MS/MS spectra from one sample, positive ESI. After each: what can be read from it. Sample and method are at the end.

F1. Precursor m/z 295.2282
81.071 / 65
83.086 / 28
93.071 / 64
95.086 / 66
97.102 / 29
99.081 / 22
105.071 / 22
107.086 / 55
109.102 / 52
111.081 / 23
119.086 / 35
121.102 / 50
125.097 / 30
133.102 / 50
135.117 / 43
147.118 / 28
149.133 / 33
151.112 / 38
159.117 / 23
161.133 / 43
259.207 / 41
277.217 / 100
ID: Ion formula C18H31O3+; adduct and structure open. Estimated probability 1.00. RT = 408 s.
Peak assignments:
277.217: C18H29O2+ (H2O lost)
259.207: C18H27O+ (2 H2O lost)
161.133: C12H17+ (C6H14O3 lost)
159.117: C12H15+ (C6H16O3 lost)
151.112: C10H15O+ (C8H16O2 lost)
149.133: C11H17+ (C7H14O3 lost)
147.118: C11H15+ (C7H16O3 lost)
135.117: C10H15+ (C8H16O3 lost)
133.102: C10H13+ (C8H18O3 lost)
125.097: C8H13O+ (C10H18O2 lost)
121.102: C9H13+ (C9H18O3 lost)
119.086: C9H11+ (C9H20O3 lost)
111.081: C7H11O+ (C11H20O2 lost)
109.102: C8H13+ (C10H18O3 lost)
107.086: C8H11+ (C10H20O3 lost)
105.071: C8H9+ (C10H22O3 lost)
99.081: C6H11O+ (C12H20O2 lost)
97.102: C7H13+ (C11H18O3 lost)
95.086: C7H11+
93.071: C7H9+
83.086: C6H11+
81.071: C6H9+

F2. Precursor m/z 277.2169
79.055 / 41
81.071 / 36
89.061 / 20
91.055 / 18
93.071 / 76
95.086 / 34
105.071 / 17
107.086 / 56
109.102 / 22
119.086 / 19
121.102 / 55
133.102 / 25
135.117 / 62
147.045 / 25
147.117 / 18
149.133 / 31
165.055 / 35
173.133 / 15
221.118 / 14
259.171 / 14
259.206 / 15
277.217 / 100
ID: Ion formula C18H29O2+; adduct and structure open. Estimated probability 1.00. RT = 422 s.
Peak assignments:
277.217: C18H29O2+ precursor
173.133: C13H17+ (C5H12O2 lost)
149.133: C11H17+ (C7H12O2 lost)
147.117: C11H15+ (C7H14O2 lost)
135.117: C10H15+ (C8H14O2 lost)
133.102: C10H13+ (C8H16O2 lost)
121.102: C9H13+ (C9H16O2 lost)
119.086: C9H11+ (C9H18O2 lost)
109.102: C8H13+ (C10H16O2 lost)
107.086: C8H11+ (C10H18O2 lost)
105.071: C8H9+ (C10H20O2 lost)
95.086: C7H11+ (C11H18O2 lost)
93.071: C7H9+ (C11H20O2 lost)
91.055: C7H7+ (C11H22O2 lost)
81.071: C6H9+ (C12H20O2 lost)
79.055: C6H7+ (C12H22O2 lost)

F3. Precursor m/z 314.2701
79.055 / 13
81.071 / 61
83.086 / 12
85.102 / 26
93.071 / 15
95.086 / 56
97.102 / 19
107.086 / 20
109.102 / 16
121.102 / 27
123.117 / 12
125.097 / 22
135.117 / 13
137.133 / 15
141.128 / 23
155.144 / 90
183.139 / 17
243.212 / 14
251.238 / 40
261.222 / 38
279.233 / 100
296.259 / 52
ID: Ion formula C18H36NO3+; adduct and structure open. Estimated probability 1.00. RT = 414 s.
Peak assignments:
296.259: C18H34NO2+ (H2O lost)
279.233: C18H31O2+ (H2O + NH3 lost)
261.222: C18H29O+ (2 H2O + NH3 lost)
251.238: C17H31O+ (CH5NO2 lost)
243.212: C18H27+ (H9NO3 lost)
183.139: C11H19O2+ (C7H17NO lost)
155.144: C10H19O+ (C8H17NO2 lost)
141.128: C9H17O+ (C9H19NO2 lost)
137.133: C10H17+ (C8H19NO3 lost)
135.117: C10H15+ (C8H21NO3 lost)
125.097: C8H13O+ (C10H23NO2 lost)
123.117: C9H15+ (C9H21NO3 lost)
121.102: C9H13+ (C9H23NO3 lost)
109.102: C8H13+
107.086: C8H11+
97.102: C7H13+
95.086: C7H11+
93.071: C7H9+
85.102: C6H13+
83.086: C6H11+
81.071: C6H9+
79.055: C6H7+

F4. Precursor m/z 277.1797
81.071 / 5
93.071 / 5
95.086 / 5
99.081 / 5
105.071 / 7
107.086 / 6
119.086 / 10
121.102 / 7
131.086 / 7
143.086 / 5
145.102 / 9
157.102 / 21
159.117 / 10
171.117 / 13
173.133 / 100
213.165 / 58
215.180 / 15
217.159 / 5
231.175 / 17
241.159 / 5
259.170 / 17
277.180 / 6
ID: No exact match. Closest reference: Damsin, C=C1C(=O)OC2C1CCC(C)C1CCC(=O)C12C ([M+H]+ 249.1485), shifted by +28.0313 (+C2H4). So [M+H]+ of C17H24O3. Treat the relationship as a lead only. RT = 416 s.
Peak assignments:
277.180: C17H25O3+ precursor
259.170: C17H23O2+ (H2O lost)
241.159: C17H21O+ (2 H2O lost)
231.175: C16H23O+ (CH2O2 lost)
217.159: C15H21O+ (C2H4O2 lost)
215.180: C16H23+ (CH2O3 lost)
213.165: C16H21+ (CH2O2 + H2O lost)
173.133: C13H17+ (C4H8O3 lost)
171.117: C13H15+ (C4H10O3 lost)
159.117: C12H15+ (C5H10O3 lost)
157.102: C12H13+ (C5H12O3 lost)
145.102: C11H13+ (C6H12O3 lost)
143.086: C11H11+ (C6H14O3 lost)
131.086: C10H11+ (C7H14O3 lost)
121.102: C9H13+ (C8H12O3 lost)
119.086: C9H11+ (C8H14O3 lost)
107.086: C8H11+ (C9H14O3 lost)
105.071: C8H9+ (C9H16O3 lost)
95.086: C7H11+ (C10H14O3 lost)
93.071: C7H9+ (C10H16O3 lost)
81.071: C6H9+ (C11H16O3 lost)

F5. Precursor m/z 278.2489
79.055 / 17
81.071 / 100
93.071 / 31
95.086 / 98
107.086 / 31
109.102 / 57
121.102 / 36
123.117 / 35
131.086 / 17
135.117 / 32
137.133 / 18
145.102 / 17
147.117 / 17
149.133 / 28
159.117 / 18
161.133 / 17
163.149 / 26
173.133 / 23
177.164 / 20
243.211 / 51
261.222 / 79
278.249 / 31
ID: Ion formula C18H32NO+; adduct and structure open. Estimated probability 0.96. RT = 413 s.
Peak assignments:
278.249: C18H32NO+ precursor
261.222: C18H29O+ (NH3 lost)
243.211: C18H27+ (H2O + NH3 lost)
177.164: C13H21+ (C5H11NO lost)
163.149: C12H19+ (C6H13NO lost)
161.133: C12H17+ (C6H15NO lost)
149.133: C11H17+ (C7H15NO lost)
147.117: C11H15+ (C7H17NO lost)
145.102: C11H13+ (C7H19NO lost)
137.133: C10H17+ (C8H15NO lost)
135.117: C10H15+ (C8H17NO lost)
131.086: C10H11+ (C8H21NO lost)
123.117: C9H15+ (C9H17NO lost)
121.102: C9H13+ (C9H19NO lost)
109.102: C8H13+ (C10H19NO lost)
107.086: C8H11+ (C10H21NO lost)
95.086: C7H11+ (C11H21NO lost)
93.071: C7H9+ (C11H23NO lost)
81.071: C6H9+ (C12H23NO lost)
79.055: C6H7+ (C12H25NO lost)

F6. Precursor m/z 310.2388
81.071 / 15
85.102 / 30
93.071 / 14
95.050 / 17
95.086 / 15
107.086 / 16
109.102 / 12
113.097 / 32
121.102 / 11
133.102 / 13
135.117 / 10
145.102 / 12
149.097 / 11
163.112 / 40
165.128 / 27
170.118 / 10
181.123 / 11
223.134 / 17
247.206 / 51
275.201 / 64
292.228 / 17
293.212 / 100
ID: Ion formula C18H32NO3+; adduct and structure open. Estimated probability 0.99. RT = 408 s.
Peak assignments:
293.212: C18H29O3+ (NH3 lost)
292.228: C18H30NO2+ (H2O lost)
275.201: C18H27O2+ (H2O + NH3 lost)
247.206: C17H27O+ (CH5NO2 lost)
223.134: C13H19O3+ (C5H13N lost)
181.123: C11H17O2+ (C7H15NO lost)
170.118: C9H16NO2+ (C9H16O lost)
165.128: C11H17O+ (C7H15NO2 lost)
163.112: C11H15O+ (C7H17NO2 lost)
149.097: C10H13O+ (C8H19NO2 lost)
145.102: C11H13+ (C7H19NO3 lost)
135.117: C10H15+ (C8H17NO3 lost)
133.102: C10H13+ (C8H19NO3 lost)
121.102: C9H13+ (C9H19NO3 lost)
113.097: C7H13O+ (C11H19NO2 lost)
109.102: C8H13+
107.086: C8H11+
95.086: C7H11+
95.050: C6H7O+
93.071: C7H9+
85.102: C6H13+
81.071: C6H9+

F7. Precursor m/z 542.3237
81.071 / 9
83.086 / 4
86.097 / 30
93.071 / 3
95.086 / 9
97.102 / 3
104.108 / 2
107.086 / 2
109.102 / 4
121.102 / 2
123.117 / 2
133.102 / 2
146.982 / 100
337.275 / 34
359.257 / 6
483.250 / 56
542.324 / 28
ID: Ion formula C26H50NNaO7P+; adduct and structure open. Class: Glycerophospholipids. Estimated probability 0.98. RT = 418 s.
Peak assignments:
542.324: C26H50NNaO7P+ precursor
483.250: C23H41NaO7P+ (C3H9N lost)
359.257: C21H36NaO3+ (C5H14NO4P lost)
337.275: C21H37O3+
146.982: C2H5NaO4P+
109.102: C8H13+
95.086: C7H11+
86.097: C5H12N+
81.071: C6H9+

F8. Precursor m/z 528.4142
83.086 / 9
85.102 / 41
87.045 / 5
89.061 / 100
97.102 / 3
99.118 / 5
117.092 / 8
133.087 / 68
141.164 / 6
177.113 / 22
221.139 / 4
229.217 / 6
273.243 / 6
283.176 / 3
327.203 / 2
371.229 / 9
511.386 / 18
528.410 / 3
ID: Ion C26H58NO9+, likely [M+NH4]+ of C26H54O9; structure open. Class: Organooxygen compounds. Estimated probability 0.99. RT = 424 s.
Peak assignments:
528.410: C26H58NO9+ precursor
511.386: C26H55O9+ (NH3 lost)
371.229: C16H35O9+ (C10H23N lost)
273.243: C16H33O3+
229.217: C14H29O2+
221.139: C10H21O5+
177.113: C8H17O4+
141.164: C10H21+
133.087: C6H13O3+
117.092: C6H13O2+
99.118: C7H15+
89.061: C4H9O2+
87.045: C4H7O2+
85.102: C6H13+
83.086: C6H11+
Ranked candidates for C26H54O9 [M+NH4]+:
CCCCCCCCCCOCCOCCOCCOCCOCCOCCOCCOCCO 0.46
CC(C)CCCCCCCOCCOCCOCCOCCOCCOCCOCCOCCO 0.05
other 0.49

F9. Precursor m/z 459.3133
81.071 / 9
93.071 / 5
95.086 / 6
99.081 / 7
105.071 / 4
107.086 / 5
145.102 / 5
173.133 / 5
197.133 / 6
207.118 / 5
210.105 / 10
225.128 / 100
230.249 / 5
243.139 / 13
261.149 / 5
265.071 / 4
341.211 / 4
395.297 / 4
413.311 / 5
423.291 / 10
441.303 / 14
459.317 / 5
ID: Ion formula C28H43O5+; adduct and structure open. Estimated probability 0.99. RT = 409 s.
Peak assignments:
459.317: C28H43O5+ precursor
441.303: C28H41O4+ (H2O lost)
423.291: C28H39O3+ (2 H2O lost)
395.297: C27H39O2+ (CH2O2 + H2O lost)
261.149: C16H21O3+ (C12H22O2 lost)
243.139: C16H19O2+
225.128: C16H17O+
210.105: C15H14O+•
207.118: C16H15+
197.133: C15H17+
173.133: C13H17+
145.102: C11H13+
107.086: C8H11+
105.071: C8H9+
99.081: C6H11O+
95.086: C7H11+
93.071: C7H9+
81.071: C6H9+

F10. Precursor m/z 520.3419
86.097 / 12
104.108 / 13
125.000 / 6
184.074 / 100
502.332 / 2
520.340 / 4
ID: LPC 18:2, C26H50NO7P, [M+H]+; lysophosphatidylcholine by its class-specific fragments. Double-bond position and branching are not determined. RT = 424 s.
Peak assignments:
520.340: C26H51NO7P+ precursor
184.074: C5H15NO4P+
125.000: C2H6O4P+
104.108: C5H14NO+
86.097: C5H12N+

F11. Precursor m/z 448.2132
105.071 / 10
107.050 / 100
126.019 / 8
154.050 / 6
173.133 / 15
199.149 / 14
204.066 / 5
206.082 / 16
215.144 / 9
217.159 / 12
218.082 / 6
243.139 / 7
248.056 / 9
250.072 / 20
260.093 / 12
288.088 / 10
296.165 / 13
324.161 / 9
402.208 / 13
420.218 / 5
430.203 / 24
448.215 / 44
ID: Ion formula C27H30NO5+; adduct and structure open. Estimated probability 1.00. RT = 412 s.
Peak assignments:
448.215: C27H30NO5+ precursor
430.203: C27H28NO4+ (H2O lost)
420.218: C26H30NO4+ (CO lost)
402.208: C26H28NO3+ (CH2O2 lost)
324.161: C20H22NO3+ (C7H8O2 lost)
296.165: C19H22NO2+ (C8H8O3 lost)
288.088: C15H14NO5+ (C12H16 lost)
260.093: C14H14NO4+ (C13H16O lost)
250.072: C12H12NO5+ (C15H18 lost)
248.056: C12H10NO5+
243.139: C16H19O2+
218.082: C12H12NO3+
217.159: C15H21O+
215.144: C15H19O+
206.082: C11H12NO3+
204.066: C11H10NO3+
199.149: C15H19+
173.133: C13H17+
154.050: C7H8NO3+
126.019: C5H4NO3+
107.050: C7H7O+
105.071: C8H9+

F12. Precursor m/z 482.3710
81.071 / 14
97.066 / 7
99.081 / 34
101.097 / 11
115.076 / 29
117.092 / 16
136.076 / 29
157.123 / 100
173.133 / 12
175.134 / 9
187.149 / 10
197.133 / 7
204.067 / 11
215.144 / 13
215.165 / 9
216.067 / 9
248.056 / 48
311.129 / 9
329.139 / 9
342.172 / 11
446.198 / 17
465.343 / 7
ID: Ion formula C24H52NO8+; adduct and structure open. Estimated probability 0.98. RT = 408 s.
Peak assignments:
465.343: C24H49O8+ (NH3 lost)
215.165: C12H23O3+
215.144: C15H19O+
197.133: C15H17+
187.149: C14H19+
175.134: C9H19O3+
173.133: C13H17+
157.123: C9H17O2+
117.092: C6H13O2+
115.076: C6H11O2+
101.097: C6H13O+
99.081: C6H11O+
97.066: C6H9O+
81.071: C6H9+

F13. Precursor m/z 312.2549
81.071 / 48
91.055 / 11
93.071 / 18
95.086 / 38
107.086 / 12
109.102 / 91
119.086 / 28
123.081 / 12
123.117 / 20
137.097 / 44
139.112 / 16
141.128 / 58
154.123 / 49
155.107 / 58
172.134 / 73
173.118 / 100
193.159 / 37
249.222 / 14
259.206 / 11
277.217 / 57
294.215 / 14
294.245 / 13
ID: Ion formula C18H34NO3+; adduct and structure open. Estimated probability 0.99. RT = 424 s.
Peak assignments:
294.245: C18H32NO2+ (H2O lost)
277.217: C18H29O2+ (H2O + NH3 lost)
259.206: C18H27O+ (2 H2O + NH3 lost)
249.222: C17H29O+ (CH5NO2 lost)
193.159: C13H21O+ (C5H13NO2 lost)
173.118: C9H17O3+ (C9H17N lost)
172.134: C9H18NO2+ (C9H16O lost)
155.107: C9H15O2+ (C9H19NO lost)
154.123: C9H16NO+ (C9H18O2 lost)
141.128: C9H17O+ (C9H17NO2 lost)
139.112: C9H15O+ (C9H19NO2 lost)
137.097: C9H13O+ (C9H21NO2 lost)
123.117: C9H15+ (C9H19NO3 lost)
123.081: C8H11O+ (C10H23NO2 lost)
119.086: C9H11+ (C9H23NO3 lost)
109.102: C8H13+
107.086: C8H11+
95.086: C7H11+
93.071: C7H9+
91.055: C7H7+
81.071: C6H9+

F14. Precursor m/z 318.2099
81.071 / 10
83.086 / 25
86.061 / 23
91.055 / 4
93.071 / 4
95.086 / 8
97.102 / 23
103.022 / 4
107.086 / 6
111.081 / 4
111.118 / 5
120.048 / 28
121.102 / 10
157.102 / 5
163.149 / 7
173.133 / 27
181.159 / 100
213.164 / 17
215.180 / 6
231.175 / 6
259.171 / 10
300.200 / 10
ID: Formula only (level 4): C16H31NO3S, [M+H]+. RT = 415 s.
Peak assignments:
300.200: C16H30NO2S+ (H2O lost)
231.175: C16H23O+ (H9NO2S lost)
215.180: C16H23+ (H9NO3S lost)
213.164: C16H21+ (H11NO3S lost)
181.159: C12H21O+ (C4H11NO2S lost)
173.133: C13H17+ (C3H15NO3S lost)
163.149: C12H19+ (C4H13NO3S lost)
157.102: C12H13+ (C4H19NO3S lost)
121.102: C9H13+ (C7H19NO3S lost)
120.048: C4H10NOS+ (C12H22O2 lost)
111.118: C8H15+
107.086: C8H11+
97.102: C7H13+
95.086: C7H11+
93.071: C7H9+
86.061: C4H8NO+
83.086: C6H11+
81.071: C6H9+

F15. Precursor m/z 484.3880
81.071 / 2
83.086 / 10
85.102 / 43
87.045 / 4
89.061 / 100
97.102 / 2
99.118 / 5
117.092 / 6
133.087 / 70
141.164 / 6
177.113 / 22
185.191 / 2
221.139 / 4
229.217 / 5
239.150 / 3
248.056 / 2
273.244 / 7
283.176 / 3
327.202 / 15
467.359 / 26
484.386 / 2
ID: Ion C24H54NO8+, likely [M+NH4]+ of C24H50O8; structure open. Estimated probability 0.99. RT = 425 s.
Peak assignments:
484.386: C24H54NO8+ precursor
467.359: C24H51O8+ (NH3 lost)
327.202: C14H31O8+ (C10H23N lost)
229.217: C14H29O2+
221.139: C10H21O5+
177.113: C8H17O4+
141.164: C10H21+
133.087: C6H13O3+
117.092: C6H13O2+
99.118: C7H15+
89.061: C4H9O2+
85.102: C6H13+
83.086: C6H11+
Ranked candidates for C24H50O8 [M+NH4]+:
CCCCCCCCCCOCCOCCOCCOCCOCCOCCOCCO 0.50
other 0.50

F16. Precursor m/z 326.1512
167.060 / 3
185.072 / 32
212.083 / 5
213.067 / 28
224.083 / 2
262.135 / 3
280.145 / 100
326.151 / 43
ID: Ion C18H20N3O3+, likely [M+H]+ of C18H19N3O3; structure open. Estimated probability 1.00. RT = 412 s.
Peak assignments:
326.151: C18H20N3O3+ precursor
280.145: C17H18N3O+ (CH2O2 lost)
213.067: C12H9N2O2+ (C6H11NO lost)
212.083: C12H10N3O+ (C6H10O2 lost)
185.072: C11H9N2O+ (C7H11NO2 lost)
Ranked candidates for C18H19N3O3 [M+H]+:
CCC(C)C(NC(=O)c1cc2c(cn1)[nH]c1ccccc12)C(=O)O 0.05
CC(C)CC(NC(=O)c1nccc2c1[nH]c1ccccc12)C(=O)O (in silico) 0.04
CC(C)CC(NC(=O)c1cc2c(cn1)[nH]c1ccccc12)C(=O)O 0.03
other 0.88

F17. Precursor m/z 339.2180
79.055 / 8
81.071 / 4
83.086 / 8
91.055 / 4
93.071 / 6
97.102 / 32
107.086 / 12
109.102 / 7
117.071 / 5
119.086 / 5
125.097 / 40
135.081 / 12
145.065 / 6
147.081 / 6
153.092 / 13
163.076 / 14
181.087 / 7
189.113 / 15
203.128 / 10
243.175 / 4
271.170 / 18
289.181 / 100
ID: Ion formula C19H31O5+; adduct and structure open. Estimated probability 0.99. RT = 407 s.
Peak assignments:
289.181: C18H25O3+ (CH6O2 lost)
271.170: C18H23O2+ (CH8O3 lost)
243.175: C17H23O+ (C2H8O4 lost)
203.128: C10H19O4+ (C9H12O lost)
189.113: C9H17O4+ (C10H14O lost)
181.087: C10H13O3+ (C9H18O2 lost)
163.076: C10H11O2+ (C9H20O3 lost)
153.092: C9H13O2+ (C10H18O3 lost)
147.081: C10H11O+ (C9H20O4 lost)
145.065: C10H9O+ (C9H22O4 lost)
135.081: C9H11O+
125.097: C8H13O+
119.086: C9H11+
117.071: C9H9+
109.102: C8H13+
107.086: C8H11+
97.102: C7H13+
93.071: C7H9+
91.055: C7H7+
83.086: C6H11+
81.071: C6H9+
79.055: C6H7+

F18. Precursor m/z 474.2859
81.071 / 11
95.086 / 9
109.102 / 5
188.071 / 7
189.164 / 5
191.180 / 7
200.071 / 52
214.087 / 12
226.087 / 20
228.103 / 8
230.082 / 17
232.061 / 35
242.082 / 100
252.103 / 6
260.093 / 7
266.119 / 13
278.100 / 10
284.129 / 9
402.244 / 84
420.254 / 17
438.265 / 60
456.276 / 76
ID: Ion formula C27H40NO6+; adduct and structure open. Estimated probability 1.00. RT = 425 s.
Peak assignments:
456.276: C27H38NO5+ (H2O lost)
438.265: C27H36NO4+ (2 H2O lost)
420.254: C27H34NO3+ (3 H2O lost)
402.244: C27H32NO2+ (H8O4 lost)
284.129: C17H18NO3+ (C10H22O3 lost)
260.093: C14H14NO4+
252.103: C16H14NO2+
242.082: C14H12NO3+
232.061: C12H10NO4+
230.082: C13H12NO3+
228.103: C14H14NO2+
226.087: C14H12NO2+
214.087: C13H12NO2+
200.071: C12H10NO2+
191.180: C14H23+
189.164: C14H21+
188.071: C11H10NO2+
109.102: C8H13+
95.086: C7H11+
81.071: C6H9+

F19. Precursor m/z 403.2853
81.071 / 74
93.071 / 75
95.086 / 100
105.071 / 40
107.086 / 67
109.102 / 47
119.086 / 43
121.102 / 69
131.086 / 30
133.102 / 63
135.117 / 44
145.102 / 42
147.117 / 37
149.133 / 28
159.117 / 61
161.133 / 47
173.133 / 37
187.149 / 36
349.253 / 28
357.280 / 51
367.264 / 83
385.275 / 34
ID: Ion formula C25H39O4+; adduct and structure open. Estimated probability 1.00. RT = 421 s.
Peak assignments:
385.275: C25H37O3+ (H2O lost)
367.264: C25H35O2+ (2 H2O lost)
357.280: C24H37O2+ (CH2O2 lost)
349.253: C25H33O+ (3 H2O lost)
187.149: C14H19+
173.133: C13H17+
161.133: C12H17+
159.117: C12H15+
149.133: C11H17+
147.117: C11H15+
145.102: C11H13+
135.117: C10H15+
133.102: C10H13+
131.086: C10H11+
121.102: C9H13+
119.086: C9H11+
109.102: C8H13+
107.086: C8H11+
105.071: C8H9+
95.086: C7H11+
93.071: C7H9+
81.071: C6H9+

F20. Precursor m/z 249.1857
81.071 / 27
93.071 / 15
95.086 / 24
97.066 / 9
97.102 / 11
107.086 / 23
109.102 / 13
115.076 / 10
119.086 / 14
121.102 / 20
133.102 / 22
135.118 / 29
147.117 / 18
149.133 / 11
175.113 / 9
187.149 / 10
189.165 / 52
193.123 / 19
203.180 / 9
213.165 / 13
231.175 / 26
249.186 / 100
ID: Ion formula C16H25O2+; adduct and structure open. Estimated probability 1.00. RT = 413 s.
Peak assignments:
249.186: C16H25O2+ precursor
231.175: C16H23O+ (H2O lost)
213.165: C16H21+ (2 H2O lost)
203.180: C15H23+ (CH2O2 lost)
193.123: C12H17O2+ (C4H8 lost)
189.165: C14H21+ (C2H4O2 lost)
187.149: C14H19+ (C2H6O2 lost)
175.113: C12H15O+ (C4H10O lost)
149.133: C11H17+ (C5H8O2 lost)
147.117: C11H15+ (C5H10O2 lost)
135.118: C10H15+ (C6H10O2 lost)
133.102: C10H13+ (C6H12O2 lost)
121.102: C9H13+ (C7H12O2 lost)
119.086: C9H11+ (C7H14O2 lost)
115.076: C6H11O2+ (C10H14 lost)
109.102: C8H13+ (C8H12O2 lost)
107.086: C8H11+ (C8H14O2 lost)
97.102: C7H13+ (C9H12O2 lost)
97.066: C6H9O+ (C10H16O lost)
95.086: C7H11+ (C9H14O2 lost)
93.071: C7H9+ (C9H16O2 lost)
81.071: C6H9+ (C10H16O2 lost)

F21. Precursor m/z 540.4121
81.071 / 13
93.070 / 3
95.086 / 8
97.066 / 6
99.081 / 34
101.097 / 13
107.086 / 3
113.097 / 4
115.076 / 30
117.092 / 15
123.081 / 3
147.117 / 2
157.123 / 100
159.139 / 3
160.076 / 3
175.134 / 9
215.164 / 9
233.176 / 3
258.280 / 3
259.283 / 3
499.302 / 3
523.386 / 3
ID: Ion C27H58NO9+, likely [M+NH4]+ of C27H54O9; structure open. Estimated probability 0.95. RT = 422 s.
Peak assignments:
175.134: C9H19O3+
157.123: C9H17O2+
117.092: C6H13O2+
115.076: C6H11O2+
113.097: C7H13O+
101.097: C6H13O+
99.081: C6H11O+
97.066: C6H9O+
95.086: C7H11+
81.071: C6H9+
Ranked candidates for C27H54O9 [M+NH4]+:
C=CCOCC(C)OCC(C)OCC(C)OCC(C)OCC(C)OCC(C)OCC(C)OCC(C)O (in silico) 0.20
other 0.80

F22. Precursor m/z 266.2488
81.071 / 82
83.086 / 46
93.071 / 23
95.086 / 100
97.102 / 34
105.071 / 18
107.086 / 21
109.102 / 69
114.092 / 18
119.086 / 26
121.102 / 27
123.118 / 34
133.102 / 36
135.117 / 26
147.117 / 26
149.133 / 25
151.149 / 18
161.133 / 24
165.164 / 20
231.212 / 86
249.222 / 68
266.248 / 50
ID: Ion formula C17H32NO+; adduct and structure open. Estimated probability 0.99. RT = 413 s.
Peak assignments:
266.248: C17H32NO+ precursor
249.222: C17H29O+ (NH3 lost)
231.212: C17H27+ (H2O + NH3 lost)
165.164: C12H21+ (C5H11NO lost)
151.149: C11H19+ (C6H13NO lost)
149.133: C11H17+ (C6H15NO lost)
135.117: C10H15+ (C7H17NO lost)
133.102: C10H13+ (C7H19NO lost)
123.118: C9H15+ (C8H17NO lost)
121.102: C9H13+ (C8H19NO lost)
119.086: C9H11+ (C8H21NO lost)
114.092: C6H12NO+ (C11H20 lost)
109.102: C8H13+ (C9H19NO lost)
107.086: C8H11+ (C9H21NO lost)
105.071: C8H9+ (C9H23NO lost)
97.102: C7H13+ (C10H19NO lost)
95.086: C7H11+ (C10H21NO lost)
93.071: C7H9+ (C10H23NO lost)
83.086: C6H11+ (C11H21NO lost)
81.071: C6H9+ (C11H23NO lost)

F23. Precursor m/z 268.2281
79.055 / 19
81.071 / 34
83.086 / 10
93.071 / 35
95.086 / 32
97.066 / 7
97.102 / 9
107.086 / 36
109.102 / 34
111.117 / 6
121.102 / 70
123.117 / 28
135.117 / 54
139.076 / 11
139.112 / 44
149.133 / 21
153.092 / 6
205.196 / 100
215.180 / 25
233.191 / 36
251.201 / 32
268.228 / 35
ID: Ion formula C16H30NO2+; adduct and structure open. Estimated probability 1.00. RT = 409 s.
Peak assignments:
268.228: C16H30NO2+ precursor
251.201: C16H27O2+ (NH3 lost)
233.191: C16H25O+ (H2O + NH3 lost)
215.180: C16H23+ (2 H2O + NH3 lost)
205.196: C15H25+ (CH5NO2 lost)
153.092: C9H13O2+ (C7H17N lost)
149.133: C11H17+ (C5H13NO2 lost)
139.112: C9H15O+ (C7H15NO lost)
139.076: C8H11O2+ (C8H19N lost)
135.117: C10H15+ (C6H15NO2 lost)
123.117: C9H15+ (C7H15NO2 lost)
121.102: C9H13+ (C7H17NO2 lost)
111.117: C8H15+ (C8H15NO2 lost)
109.102: C8H13+ (C8H17NO2 lost)
107.086: C8H11+ (C8H19NO2 lost)
97.102: C7H13+ (C9H17NO2 lost)
97.066: C6H9O+ (C10H21NO lost)
95.086: C7H11+ (C9H19NO2 lost)
93.071: C7H9+ (C9H21NO2 lost)
83.086: C6H11+ (C10H19NO2 lost)
81.071: C6H9+ (C10H21NO2 lost)
79.055: C6H7+ (C10H23NO2 lost)

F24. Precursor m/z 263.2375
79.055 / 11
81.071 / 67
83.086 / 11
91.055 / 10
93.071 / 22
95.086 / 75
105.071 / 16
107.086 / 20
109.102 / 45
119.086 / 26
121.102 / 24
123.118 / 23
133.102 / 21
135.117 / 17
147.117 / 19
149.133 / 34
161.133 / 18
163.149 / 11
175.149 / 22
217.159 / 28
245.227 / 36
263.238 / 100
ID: Ion formula C18H31O+; adduct and structure open. Estimated probability 1.00. RT = 423 s.
Peak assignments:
263.238: C18H31O+ precursor
245.227: C18H29+ (H2O lost)
175.149: C13H19+ (C5H12O lost)
163.149: C12H19+ (C6H12O lost)
161.133: C12H17+ (C6H14O lost)
149.133: C11H17+ (C7H14O lost)
147.117: C11H15+ (C7H16O lost)
135.117: C10H15+ (C8H16O lost)
133.102: C10H13+ (C8H18O lost)
123.118: C9H15+ (C9H16O lost)
121.102: C9H13+ (C9H18O lost)
119.086: C9H11+ (C9H20O lost)
109.102: C8H13+ (C10H18O lost)
107.086: C8H11+ (C10H20O lost)
105.071: C8H9+ (C10H22O lost)
95.086: C7H11+ (C11H20O lost)
93.071: C7H9+ (C11H22O lost)
91.055: C7H7+ (C11H24O lost)
83.086: C6H11+ (C12H20O lost)
81.071: C6H9+ (C12H22O lost)
79.055: C6H7+ (C12H24O lost)

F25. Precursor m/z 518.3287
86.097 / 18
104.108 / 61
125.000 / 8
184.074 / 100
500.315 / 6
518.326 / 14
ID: Fragments are those of a lysophosphatidylcholine. Mass fits LPC 18:3, C26H48NO7P, as [M+H]+. RT = 408 s.
Peak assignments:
518.326: C26H49NO7P+ precursor
500.315: C26H47NO6P+ (H2O lost)
184.074: C5H15NO4P+
125.000: C2H6O4P+
104.108: C5H14NO+
86.097: C5H12N+

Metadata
Listed for the study as a whole: Epicoccum, Bacillus
Acquired on: Q Exactive
Preparation in this study: Crude extracts of 1 L cultures grown for 1 week; analysed on a Q Exactive mass spectrometer.
Study design: Crude extracts of fungal and bacterial strains isolated from citrus trees under high citrus greening (HLB) pressure were profiled by LC-MS. All strains inhibited Liberibacter crescens in vitro. The design has no replicated comparison groups.
Sample metadata: time: 1 week; material: crude extract of culture; setting: light
Project: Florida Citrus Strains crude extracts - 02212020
